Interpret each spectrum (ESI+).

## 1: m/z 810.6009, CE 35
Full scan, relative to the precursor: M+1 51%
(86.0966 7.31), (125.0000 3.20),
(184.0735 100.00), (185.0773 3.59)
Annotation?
Ion C46H85NO8P+, likely [M+H]+ of C46H84NO8P; structure open. Class: Glycerophospholipids. (p = 0.93). RT 9.4 min.
Peak formulas, by exact mass: 184.0735: C5H15NO4P+; 86.0966: C5H12N+

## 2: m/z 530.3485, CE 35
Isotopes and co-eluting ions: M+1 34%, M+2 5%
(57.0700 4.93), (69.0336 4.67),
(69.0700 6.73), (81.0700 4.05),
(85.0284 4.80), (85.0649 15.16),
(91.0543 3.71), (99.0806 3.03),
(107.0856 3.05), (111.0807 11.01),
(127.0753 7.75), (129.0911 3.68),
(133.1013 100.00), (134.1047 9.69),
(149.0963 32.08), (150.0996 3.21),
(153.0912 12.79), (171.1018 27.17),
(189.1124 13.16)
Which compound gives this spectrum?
Ion formula C31H48NO6+; adduct and structure open. Class: Benzene and substituted derivatives. (p = 0.97). RT 9.4 min.
Peak formulas, by exact mass: 189.1124: C9H17O4+; 171.1018: C9H15O3+; 153.0912: C9H13O2+; 149.0963: C10H13O+; 133.1013: C10H13+; 127.0753: C7H11O2+; 111.0807: C7H11O+; 85.0649: C5H9O+; 85.0284: C4H5O2+; 81.0700: C6H9+; 69.0700: C5H9+; 69.0336: C4H5O+; 57.0700: C4H9+

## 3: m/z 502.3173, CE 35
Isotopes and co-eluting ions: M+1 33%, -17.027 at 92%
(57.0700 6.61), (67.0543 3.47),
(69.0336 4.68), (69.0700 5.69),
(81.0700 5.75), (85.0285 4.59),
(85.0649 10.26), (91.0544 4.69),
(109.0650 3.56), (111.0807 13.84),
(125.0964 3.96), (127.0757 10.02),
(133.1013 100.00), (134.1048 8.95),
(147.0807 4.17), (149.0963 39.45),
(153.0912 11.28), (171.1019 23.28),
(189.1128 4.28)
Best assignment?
Level 3: C29H40O6 | [M+NH4]+ | CCCc1ccc(C2OC(C(O)CO)C3OC(c4ccc(CCC)cc4)OC(CCC)C3O2)cc1 or isomer. RT 9.4 min.
Peak formulas, by exact mass: 189.1128: C9H17O4+; 171.1019: C9H15O3+; 153.0912: C9H13O2+; 149.0963: C10H13O+; 147.0807: C10H11O+; 133.1013: C10H13+; 109.0650: C7H9O+; 91.0544: C7H7+; 85.0649: C5H9O+

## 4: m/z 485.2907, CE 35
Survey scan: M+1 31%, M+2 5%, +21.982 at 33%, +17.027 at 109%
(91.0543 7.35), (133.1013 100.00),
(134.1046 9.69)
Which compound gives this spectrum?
Level 3: C29H40O6 | [M+H]+ | CCCc1ccc(C2OC(C(O)CO)C3OC(c4ccc(CCC)cc4)OC(CCC)C3O2)cc1 or isomer. RT 9.4 min.
Peak formulas, by exact mass: 133.1013: C10H13+; 91.0543: C7H7+

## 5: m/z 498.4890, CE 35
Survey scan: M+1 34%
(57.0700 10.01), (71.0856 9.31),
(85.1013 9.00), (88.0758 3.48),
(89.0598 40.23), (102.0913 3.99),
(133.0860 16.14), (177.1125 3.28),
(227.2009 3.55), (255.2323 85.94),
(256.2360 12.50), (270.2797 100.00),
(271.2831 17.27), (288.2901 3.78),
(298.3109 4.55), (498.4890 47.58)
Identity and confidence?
Ion formula C31H64NO3+; adduct and structure open. (p = 0.95). RT 9.5 min.
Candidates for C31H64NO3 [M]+, with the chance of each: CCCCCCCCCCCCCC(=O)OCC[N+](C)(CCO)CCCCCCCCCCCC (in silico), p=13%; none of these, p=87%
Peak formulas, by exact mass: 498.4890: precursor; 298.3109: C19H40NO+; 270.2797: C17H36NO+; 255.2323: C16H31O2+; 85.1013: C6H13+; 71.0856: C5H11+; 57.0700: C4H9+

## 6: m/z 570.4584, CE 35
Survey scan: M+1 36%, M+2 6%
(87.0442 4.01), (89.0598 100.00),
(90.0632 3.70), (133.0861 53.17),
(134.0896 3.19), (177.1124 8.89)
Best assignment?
Ion C29H64NO9+, likely [M+NH4]+ of C29H60O9; structure open. Class: Organooxygen compounds. (p = 0.95). RT 9.6 min.
Candidates for C29H60O9 [M+NH4]+, with the chance of each: CCCCCCCCCCCC(C)OCCOCCOCCOCCOCCOCCOCCOCCO, p=26%; CCCCCCCCCCCCCOCCOCCOCCOCCOCCOCCOCCOCCO, p=14%; CCCCCCCCCCC(CC)OCCOCCOCCOCCOCCOCCOCCOCCO (in silico), p=4%; CCCCCCC(CCCCCC)OCCOCCOCCOCCOCCOCCOCCOCCO (in silico), p=3%; none of these, p=53%
Peak formulas, by exact mass: 177.1124: C8H17O4+; 133.0861: C6H13O3+; 89.0598: C4H9O2+; 87.0442: C4H7O2+

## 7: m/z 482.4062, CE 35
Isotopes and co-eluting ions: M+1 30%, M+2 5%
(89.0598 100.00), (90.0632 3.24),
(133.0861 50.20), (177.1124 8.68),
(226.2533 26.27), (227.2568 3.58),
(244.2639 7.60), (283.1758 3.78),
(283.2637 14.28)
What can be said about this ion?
Ion formula C25H56NO7+; adduct and structure open. (p = 1.00). RT 9.6 min.
Peak formulas, by exact mass: 244.2639: C15H34NO+; 226.2533: C15H32N+

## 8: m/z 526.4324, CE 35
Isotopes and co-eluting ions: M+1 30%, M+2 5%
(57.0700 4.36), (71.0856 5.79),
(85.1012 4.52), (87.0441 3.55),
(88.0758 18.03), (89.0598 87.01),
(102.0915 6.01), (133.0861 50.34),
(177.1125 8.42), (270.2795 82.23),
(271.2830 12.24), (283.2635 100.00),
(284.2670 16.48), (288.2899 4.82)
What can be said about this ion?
Ion formula C27H60NO8+; adduct and structure open. Class: Organooxygen compounds. (p = 0.96). RT 9.6 min.
Peak formulas, by exact mass: 288.2899: C17H38NO2+; 283.2635: C18H35O2+; 270.2795: C17H36NO+; 85.1012: C6H13+; 71.0856: C5H11+; 57.0700: C4H9+

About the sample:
Instrument: Thermo Orbitrap Exploris 480
Run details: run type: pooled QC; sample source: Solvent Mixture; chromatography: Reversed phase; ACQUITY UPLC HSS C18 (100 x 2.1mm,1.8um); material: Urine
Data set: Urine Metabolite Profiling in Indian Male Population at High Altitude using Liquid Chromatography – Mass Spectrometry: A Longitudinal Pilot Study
